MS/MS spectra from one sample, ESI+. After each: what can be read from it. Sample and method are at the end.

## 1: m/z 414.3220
ms2 = [(85.029, 100.0, "C4H5O2+"), (119.086, 89.7, "C9H11+"), (414.322, 67.5, "C23H44NO5+ (precursor)"), (285.144, 39.5), (206.956, 26.7), (62.982, 20.3), (105.070, 16.5, "C8H9+"), (369.097, 16.4), (60.081, 11.3, "C3H10N+"), (164.945, 5.2), (69.070, 4.4, "C5H9+"), (145.049, 4.4, "C6H9O4+"), (95.085, 3.9), (81.070, 3.9), (135.081, 3.7), (109.101, 3.7), (103.039, 3.1), (347.118, 2.9)]
Call: acylcarnitine; CAR 16:1;O; C23H43NO5; [M+H]+. tR 337 s.

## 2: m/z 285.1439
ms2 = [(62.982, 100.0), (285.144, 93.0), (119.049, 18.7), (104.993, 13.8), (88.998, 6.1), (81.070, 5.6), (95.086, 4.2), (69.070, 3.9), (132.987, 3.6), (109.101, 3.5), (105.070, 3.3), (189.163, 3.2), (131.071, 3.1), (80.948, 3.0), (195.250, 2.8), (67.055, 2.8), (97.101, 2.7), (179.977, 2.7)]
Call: No confident match or formula. tR 339 s.

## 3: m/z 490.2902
ms2 = [(104.107, 100.0, "C5H14NO+"), (431.217, 44.2, "C19H37NaO7P+ loss of C3H9N"), (146.982, 16.4, "C2H5NaO4P+"), (86.097, 14.8, "C5H12N+"), (490.291, 11.3, "C22H46NNaO7P+ (precursor)"), (285.242, 9.2, "C17H33O3+"), (432.220, 5.9), (105.110, 2.6)]
Call: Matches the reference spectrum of LPC 14:0: C22H46NO7P, ion [M+Na]+. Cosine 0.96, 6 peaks. tR 339 s.
